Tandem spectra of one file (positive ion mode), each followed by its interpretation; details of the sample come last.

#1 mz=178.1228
81.071	14	C6H9+ (C5H7NO lost)
86.061	6	C4H8NO+ (C7H8 lost)
91.055	4	C7H7+ (C4H9NO lost)
95.050	3	C6H7O+ (C5H9N lost)
95.086	3	C7H11+ (C4H5NO lost)
100.076	3
105.034	78	C7H5O+ (C4H11N lost)
119.050	61	C8H7O+ (C3H9N lost)
178.123	100	precursor
Annotation: Ion formula C11H16NO+; adduct and structure open. Likely class: Benzene and substituted derivatives. (p = 1.00). Retention 257 s.

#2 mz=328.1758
119.086	23	C9H11+
145.101	28	C11H13+
147.117	29	C11H15+
159.117	72	C12H15+
161.133	34	C12H17+
205.123	98	C13H17O2+
233.117	17	C14H17O3+ (C2H9NO3 lost)
279.123	22	C15H19O5+ (CH7NO lost)
293.139	100	C16H21O5+ (H2O + NH3 lost)
311.149	19	C16H23O6+ (NH3 lost)
Annotation: C16H26NO6+; most likely C16H22O6 as [M+NH4]+. No structure assigned. (p = 0.99). Retention 258 s.

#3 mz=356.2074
233.118	33
257.155	48	C17H21O2+ (CH9NO4 lost)
275.166	70	C17H23O3+ (CH7NO3 lost)
293.140	40	C16H21O5+ (C2H9NO lost)
293.176	80	C17H25O4+ (CH5NO2 lost)
303.161	63	C18H23O4+ (2 H2O + NH3 lost)
321.134	47
321.172	100	C18H25O5+ (H2O + NH3 lost)
339.144	37
339.182	75	C18H27O6+ (NH3 lost)
Annotation: C18H30NO6+; most likely C18H26O6 as [M+NH4]+. No structure assigned. (p = 0.98). Retention 258 s.

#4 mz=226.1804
81.071	30	C6H9+
83.086	24	C6H11+
95.086	27	C7H11+
97.102	17	C7H13+
107.086	21	C8H11+
121.102	19	C9H13+
163.148	37	C12H19+ (CH5NO2 lost)
180.175	86	C12H22N+ (CH2O2 lost)
208.170	19	C13H22NO+ (H2O lost)
226.180	100	precursor
Annotation: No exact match. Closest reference: Brassylic acid, O=C(O)CCCCCCCCCCCC(=O)O ([M+H-H2O]+ 227.1642), shifted by -0.9840 (+HN -O). 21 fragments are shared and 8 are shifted. Ion formula C13H24NO2+. The link is tentative. Retention 261 s.

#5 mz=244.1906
81.071	9	C6H9+
83.086	7	C6H11+
95.086	8	C7H11+
107.086	7	C8H11+
121.102	7	C9H13+
163.148	17	C12H19+ (CH7NO3 lost)
180.175	31	C12H22N+ (CH2O2 + H2O lost)
181.159	6	C12H21O+ (CH5NO2 lost)
208.170	12	C13H22NO+ (2 H2O lost)
226.180	100	C13H24NO2+ (H2O lost)
Annotation: C13H26NO3+; most likely C13H25NO3 as [M+H]+. No structure assigned. Likely class: Fatty Acyls. (p = 0.99). Retention 261 s.
Chance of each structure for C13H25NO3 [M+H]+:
13-amino-13-oxotridecanoic acid, NC(=O)CCCCCCCCCCCC(=O)O (in silico) (21%)
none of these (79%)

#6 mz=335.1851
187.112	53	C13H15O+
229.123	53	C15H17O2+
257.118	60	C16H17O3+ (C3H10O2 lost)
257.153	63	C17H21O2+ (C2H6O3 lost)
289.180	52	C18H25O3+ (CH2O2 lost)
299.201	58
317.139	66
317.176	95	C19H25O4+ (H2O lost)
317.213	57
335.186	100	precursor
Annotation: Ion formula C19H27O5+; adduct and structure open. (p = 0.95). Retention 264 s.

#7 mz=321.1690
173.096	27	C12H13O+
187.112	27	C13H15O+
201.128	27	C14H17O+
229.123	28	C15H17O2+ (C3H8O3 lost)
243.138	26	C16H19O2+ (C2H6O3 lost)
257.155	44	C17H21O2+ (CH2O2 + H2O lost)
261.113	25	C15H17O4+ (C3H8O lost)
275.165	37	C17H23O3+ (CH2O2 lost)
303.161	62	C18H23O4+ (H2O lost)
321.171	100	precursor
Annotation: Ion formula C18H25O5+; adduct and structure open. (p = 0.99). Retention 264 s.

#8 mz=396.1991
269.155	28	C18H21O2+
301.144	28	C18H21O4+ (C2H9NO3 lost)
315.160	44	C19H23O4+ (CH7NO3 lost)
315.197	29
333.170	40	C19H25O5+ (CH5NO2 lost)
343.192	34
347.150	34	C19H23O6+ (CH7NO lost)
361.165	100	C20H25O6+ (H2O + NH3 lost)
361.203	49
379.176	55	C20H27O7+ (NH3 lost)
Annotation: C20H30NO7+; most likely C20H26O7 as [M+NH4]+. No structure assigned. (p = 0.96). Retention 265 s.

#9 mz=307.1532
187.112	29	C13H15O+
201.128	33	C14H17O+
229.123	50	C15H17O2+ (C2H6O3 lost)
233.118	31	C14H17O3+ (C3H6O2 lost)
247.132	37
261.149	43	C16H21O3+ (CH2O2 lost)
275.129	31	C16H19O4+ (CH4O lost)
289.145	46	C17H21O4+ (H2O lost)
289.181	31
307.154	100	precursor
Annotation: Ion formula C17H23O5+; adduct and structure open. (p = 1.00). Retention 265 s.

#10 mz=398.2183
271.170	29	C18H23O2+
285.150	27	C18H21O3+
289.181	28	C18H25O3+
299.165	30	C19H23O3+ (CH9NO4 lost)
303.159	37	C18H23O4+ (C2H9NO3 lost)
317.175	44	C19H25O4+ (CH7NO3 lost)
335.186	44	C19H27O5+ (CH5NO2 lost)
345.170	50	C20H25O5+ (2 H2O + NH3 lost)
349.166	33	C19H25O6+ (CH7NO lost)
363.181	100	C20H27O6+ (H2O + NH3 lost)
Annotation: C20H32NO7+; most likely C20H28O7 as [M+NH4]+. No structure assigned. (p = 0.95). Retention 265 s.

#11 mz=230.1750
93.070	8	C7H9+
97.065	6	C6H9O+
107.086	10	C8H11+
135.117	39	C10H15+ (C2H9NO3 lost)
152.144	20	C10H18N+ (C2H6O3 lost)
153.128	25	C10H17O+ (C2H7NO2 lost)
163.112	8	C11H15O+ (CH9NO2 lost)
170.154	7	C10H20NO+ (C2H4O2 lost)
180.139	14	C11H18NO+ (CH6O2 lost)
198.149	100	C11H20NO2+ (CH4O lost)
Annotation: C12H24NO3+; most likely C12H23NO3 as [M+H]+. No structure assigned. Likely class: Fatty Acyls. (p = 1.00). Retention 265 s.

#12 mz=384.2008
243.138	36	C16H19O2+
289.144	56	C17H21O4+ (C2H9NO3 lost)
303.160	52	C18H23O4+ (CH7NO3 lost)
321.170	52	C18H25O5+ (CH5NO2 lost)
331.160	50
331.191	49
335.150	50	C18H23O6+ (CH7NO lost)
349.165	100	C19H25O6+ (H2O + NH3 lost)
349.202	65
367.176	56	C19H27O7+ (NH3 lost)
Annotation: C19H30NO7+; most likely C19H26O7 as [M+NH4]+. No structure assigned. (p = 0.97). Retention 267 s.

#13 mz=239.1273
95.050	7	C6H7O+
105.034	100	C7H5O+
113.060	4	C6H9O2+
119.086	3
121.101	5	C9H13+
123.081	10	C8H11O+
163.076	81	C10H11O2+ (C3H8O2 lost)
179.107	4
221.117	4
Annotation: C13H19O4+; most likely C13H18O4 as [M+H]+. No structure assigned. Likely class: Benzene and substituted derivatives. (p = 0.97). Retention 267 s.

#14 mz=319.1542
161.060	23	C10H9O2+
187.112	18	C13H15O+
199.112	18	C14H15O+
255.140	18	C17H19O2+ (CH2O2 + H2O lost)
259.133	28	C16H19O3+ (C2H4O2 lost)
273.149	30	C17H21O3+ (CH2O2 lost)
273.185	18
301.144	37	C18H21O4+ (H2O lost)
301.181	26
319.154	100	precursor
Annotation: Ion formula C18H23O5+; adduct and structure open. (p = 1.00). Retention 268 s.

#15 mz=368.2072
273.149	32	C17H21O3+ (C2H9NO3 lost)
287.165	39	C18H23O3+ (CH7NO3 lost)
287.201	31
305.175	47	C18H25O4+ (CH5NO2 lost)
305.212	31
315.160	38	C19H23O4+ (2 H2O + NH3 lost)
315.197	31
333.170	100	C19H25O5+ (H2O + NH3 lost)
333.207	33
351.181	67	C19H27O6+ (NH3 lost)
Annotation: C19H30NO6+; most likely C19H26O6 as [M+NH4]+. No structure assigned. (p = 0.95). Retention 268 s.

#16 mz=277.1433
171.117	34	C13H15+
199.112	41	C14H15O+ (C2H6O3 lost)
203.106	29	C13H15O2+ (C3H6O2 lost)
217.086	39	C13H13O3+ (C3H8O lost)
217.122	57	C14H17O2+ (C2H4O2 lost)
231.102	26	C14H15O3+ (C2H6O lost)
231.138	39	C15H19O2+ (CH2O2 lost)
259.098	30
259.133	54	C16H19O3+ (H2O lost)
277.144	100	precursor
Annotation: Ion formula C16H21O4+; adduct and structure open. (p = 1.00). Retention 269 s.

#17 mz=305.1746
199.112	24	C14H15O+
217.123	25	C14H17O2+ (C4H8O2 lost)
241.159	25	C17H21O+ (CH2O2 + H2O lost)
245.117	44	C15H17O3+ (C3H8O lost)
245.153	27	C16H21O2+ (C2H4O2 lost)
257.267	35
259.169	33	C17H23O2+ (CH2O2 lost)
287.129	32
287.165	100	C18H23O3+ (H2O lost)
305.175	85	precursor
Annotation: Ion formula C18H25O4+; adduct and structure open. (p = 1.00) Possibly an in-source product of scan 15. Retention 269 s.

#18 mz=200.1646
81.071	90	C6H9+
85.065	44	C5H9O+
95.086	100	C7H11+
105.071	15	C8H9+ (C3H13NO2 lost)
119.086	16	C9H11+ (C2H11NO2 lost)
123.117	13	C9H15+ (C2H7NO2 lost)
128.951	24
147.117	50	C11H15+ (2 H2O + NH3 lost)
165.128	36	C11H17O+ (H2O + NH3 lost)
183.138	18	C11H19O2+ (NH3 lost)
Annotation: Ion formula C11H22NO2+; adduct and structure open. (p = 0.96). Retention 270 s.

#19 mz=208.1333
84.960	44
100.076	11	C5H10NO+
102.971	5
125.987	11
135.044	83	C8H7O2+ (C4H11N lost)
143.997	10
149.060	3
190.131	5
208.133	100	precursor
Annotation: Ion formula C12H18NO2+; adduct and structure open. Likely class: Benzene and substituted derivatives. (p = 1.00). Retention 270 s.

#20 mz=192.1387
91.055	5	C7H7+ from *c1cccc(C)c1
100.076	15	C5H10NO+ from *C(=O)N(CC)CC
119.050	80	C8H7O+ from *C(=O)c1cccc(C)c1
192.139	100	precursor
Annotation: C12H17NO, seen as [M+H]+; assigned to DEET, CCN(CC)C(=O)c1cccc(C)c1. Likely class: Benzene and substituted derivatives. (p = 0.94). Retention 270 s.
Chance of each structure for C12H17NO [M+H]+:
DEET, CCN(CC)C(=O)c1cccc(C)c1 (94%)
none of these (6%)

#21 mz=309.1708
83.050	100	C5H7O+
137.060	30	C8H9O2+
161.096	23	C11H13O+
189.091	34	C12H13O2+
217.087	25
231.138	25	C15H19O2+ (C2H6O3 lost)
245.154	31	C16H21O2+ (CH2O2 + H2O lost)
273.150	24	C17H21O3+ (2 H2O lost)
291.161	45	C17H23O4+ (H2O lost)
309.172	34	precursor
Annotation: Ion formula C17H25O5+; adduct and structure open. (p = 0.99). Retention 271 s.

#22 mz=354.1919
231.138	31	C15H19O2+
259.133	41	C16H19O3+ (C2H9NO3 lost)
273.150	43	C17H21O3+ (CH7NO3 lost)
277.144	37	C16H21O4+ (C2H7NO2 lost)
291.160	72	C17H23O4+ (CH5NO2 lost)
301.181	30
305.140	30	C17H21O5+ (CH7NO lost)
319.155	100	C18H23O5+ (H2O + NH3 lost)
319.192	64
337.165	78	C18H25O6+ (NH3 lost)
Annotation: C18H28NO6+; most likely C18H24O6 as [M+NH4]+. No structure assigned. (p = 0.96). Retention 271 s.

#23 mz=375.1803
119.086	25	C9H11+
135.081	21	C9H11O+
161.096	21	C11H13O+
297.149	28	C19H21O3+ (C2H6O3 lost)
315.160	27	C19H23O4+ (C2H4O2 lost)
329.175	24	C20H25O4+ (CH2O2 lost)
339.196	20
357.170	40	C21H25O5+ (H2O lost)
357.206	37
375.179	100	precursor
Annotation: Ion formula C21H27O6+; adduct and structure open. (p = 1.00). Retention 273 s.

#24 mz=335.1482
187.112	14	C13H15O+
207.029	16	C10H7O5+
257.154	15	C17H21O2+ (CH2O4 lost)
261.076	54	C14H13O5+ (C4H10O lost)
263.092	100	C14H15O5+ (C4H8O lost)
271.170	14
289.180	14
317.139	40	C18H21O5+ (H2O lost)
317.175	26
335.149	90	precursor
Annotation: Tentative composition C18H23O6+. (p = 0.65). Retention 274 s.

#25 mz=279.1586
159.117	43	C12H15+
173.133	65	C13H17+
187.149	62	C14H19+ (C2H4O4 lost)
191.143	39	C13H19O+ (C3H4O3 lost)
201.128	52	C14H17O+ (C2H6O3 lost)
219.102	42	C13H15O3+ (C3H8O lost)
219.139	51	C14H19O2+ (C2H4O2 lost)
233.154	74	C15H21O2+ (CH2O2 lost)
261.150	100	C16H21O3+ (H2O lost)
279.161	95	precursor
Annotation: C16H23O4+; most likely C16H22O4 as [M+H]+. No structure assigned. (p = 0.85). Retention 275 s.

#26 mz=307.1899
107.086	62	C8H11+
159.117	84	C12H15+
187.112	96	C13H15O+
205.122	61
229.123	69	C15H17O2+ (C3H10O2 lost)
243.175	65	C17H23O+ (CH2O2 + H2O lost)
271.170	65	C18H23O2+ (2 H2O lost)
289.144	60
289.180	84	C18H25O3+ (H2O lost)
307.190	100	precursor
Annotation: Ion formula C18H27O4+; adduct and structure open. (p = 1.00). Retention 275 s.

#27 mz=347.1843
81.071	8	C6H9+
95.087	10	C7H11+
145.102	10	C11H13+
283.171	12	C19H23O2+ (CH2O2 + H2O lost)
287.165	10	C18H23O3+ (C2H4O2 lost)
301.182	16	C19H25O3+ (CH2O2 lost)
311.165	9	C20H23O3+ (2 H2O lost)
329.138	12
329.176	21	C20H25O4+ (H2O lost)
347.185	100	precursor
Annotation: Ion formula C20H27O5+; adduct and structure open. (p = 1.00). Retention 277 s.

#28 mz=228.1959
81.071	42	C6H9+
83.086	33	C6H11+
93.070	13	C7H9+
95.086	100	C7H11+
97.102	26	C7H13+
109.102	59	C8H13+
119.086	18	C9H11+
133.101	22	C10H13+ (C3H13NO2 lost)
175.148	68	C13H19+ (2 H2O + NH3 lost)
193.159	25	C13H21O+ (H2O + NH3 lost)
Annotation: Ion formula C13H26NO2+; adduct and structure open. Likely class: Fatty Acyls. (p = 1.00). Retention 279 s.

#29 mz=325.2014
107.086	44	C8H11+
121.101	46	C9H13+
149.097	85	C10H13O+
159.117	39	C12H15+
179.107	59	C11H15O2+
217.159	100	C15H21O+
245.154	60	C16H21O2+ (C2H8O3 lost)
261.186	45	C17H25O2+ (CH2O2 + H2O lost)
263.164	44	C16H23O3+ (C2H6O2 lost)
289.180	48	C18H25O3+ (2 H2O lost)
Annotation: Ion formula C18H29O5+; adduct and structure open. (p = 1.00). Retention 282 s.

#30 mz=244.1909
81.071	7	C6H9+
83.086	9	C6H11+
93.071	8	C7H9+
107.086	6	C8H11+
149.133	30	C11H17+ (C2H9NO3 lost)
159.117	7	C12H15+ (CH11NO3 lost)
166.159	24	C11H20N+ (C2H6O3 lost)
167.143	15	C11H19O+ (C2H7NO2 lost)
194.154	11	C12H20NO+ (CH6O2 lost)
212.165	100	C12H22NO2+ (CH4O lost)
Annotation: C13H26NO3+; most likely C13H25NO3 as [M+H]+. No structure assigned. Likely class: Fatty Acyls. (p = 1.00). Retention 282 s.

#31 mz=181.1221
93.071	11	C7H9+ (C4H8O2 lost)
95.086	8	C7H11+ (C4H6O2 lost)
107.086	18	C8H11+ (C3H6O2 lost)
111.045	11	C6H7O2+ (C5H10 lost)
116.972	18
121.102	21	C9H13+ (C2H4O2 lost)
123.081	8	C8H11O+ (C3H6O lost)
135.117	30	C10H15+ (CH2O2 lost)
163.112	21	C11H15O+ (H2O lost)
181.123	100	precursor
Annotation: C11H16O2, [M+H]+: Dihydroactinidiolide or an isomer (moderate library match). CC1(C)CCCC2(C)OC(=O)C=C12. Compound class: Organoheterocyclic compounds / Benzofurans. Retention 282 s.

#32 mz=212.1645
81.071	33	C6H9+
83.086	38	C6H11+
93.070	33	C7H9+
95.086	18	C7H11+
107.086	24	C8H11+
149.133	66	C11H17+ (CH5NO2 lost)
166.159	100	C11H20N+ (CH2O2 lost)
167.143	21	C11H19O+ (CH3NO lost)
194.153	21
212.165	86	precursor
Annotation: Ion formula C12H22NO2+; adduct and structure open. (p = 1.00). Retention 283 s.

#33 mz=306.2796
130.159	39	C8H20N+
137.096	4	C9H13O+
177.128	100	C12H17O+
306.279	39	precursor
Annotation: C20H36NO+; most likely C20H35NO as [M+H]+. No structure assigned. Likely class: Benzene and substituted derivatives. (p = 0.78). Retention 283 s.
Chance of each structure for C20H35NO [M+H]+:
2-tert-butyl-6-[(dibutylamino)methyl]-4-methylphenol, CCCCN(CCCC)Cc1cc(C)cc(C(C)(C)C)c1O (34%)
2-tert-butyl-4-[(dibutylamino)methyl]-6-methylphenol, CCCCN(CCCC)Cc1cc(C)c(O)c(C(C)(C)C)c1 (4%)
none of these (62%)

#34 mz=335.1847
95.086	34	C7H11+
135.081	34	C9H11O+
145.101	33	C11H13+
159.118	35	C12H15+
187.112	46	C13H15O+
243.174	56	C17H23O+ (C2H4O4 lost)
289.181	62	C18H25O3+ (CH2O2 lost)
303.160	44	C18H23O4+ (CH4O lost)
317.175	41	C19H25O4+ (H2O lost)
335.186	100	precursor
Annotation: Ion formula C19H27O5+; adduct and structure open. (p = 0.93). Retention 286 s.

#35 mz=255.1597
95.086	10	C7H11+
109.102	23	C8H13+
135.081	6	C9H11O+
137.096	7	C9H13O+
139.075	15	C8H11O2+
149.133	13	C11H17+
151.148	11	C11H19+
167.143	9	C11H19O+ (C3H4O3 lost)
195.138	100	C12H19O2+ (C2H4O2 lost)
255.160	8	precursor
Annotation: Ion formula C14H23O4+; adduct and structure open. (p = 0.99). Retention 289 s.

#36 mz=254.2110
81.071	18	C6H9+
93.071	16	C7H9+
95.086	25	C7H11+
109.102	24	C8H13+
121.101	17	C9H13+
135.117	16	C10H15+
152.143	22	C10H18N+
208.206	50	C14H26N+ (CH2O2 lost)
236.201	16	C15H26NO+ (H2O lost)
254.212	100	precursor
Annotation: Ion formula C15H28NO2+; adduct and structure open. (p = 0.99). Retention 290 s.

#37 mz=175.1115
105.070	16	C8H9+ (C4H6O lost)
119.086	15	C9H11+ (C3H4O lost)
133.065	6	C9H9O+ (C3H6 lost)
133.101	10	C10H13+ (C2H2O lost)
142.078	13	C11H10+•
145.102	10	C11H13+ (CH2O lost)
147.081	13	C10H11O+ (C2H4 lost)
147.117	12	C11H15+ (CO lost)
157.101	13	C12H13+ (H2O lost)
175.112	100	precursor
Annotation: Ion formula C12H15O+; adduct and structure open. (p = 1.00). Retention 290 s.

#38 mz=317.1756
119.086	15	C9H11+
173.097	14	C12H13O+
239.144	13	C17H19O+ (C2H6O3 lost)
257.154	21	C17H21O2+ (C2H4O2 lost)
271.170	14	C18H23O2+ (CH2O2 lost)
285.149	24	C18H21O3+ (CH4O lost)
299.129	13
299.165	26	C19H23O3+ (H2O lost)
299.202	19
317.175	100	precursor
Annotation: Ion formula C19H25O4+; adduct and structure open. (p = 1.00). Retention 292 s.

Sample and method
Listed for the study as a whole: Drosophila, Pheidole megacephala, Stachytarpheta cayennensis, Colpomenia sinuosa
Mass spectrometer: Q Exactive
Sample metadata: method: C18 reverse phase, positive mode, Q Exactive; material: seawater dissolved organic matter; extract: methanol (100%); latitude and longitude as deposited: 21.59 N, 157.96 W
Project: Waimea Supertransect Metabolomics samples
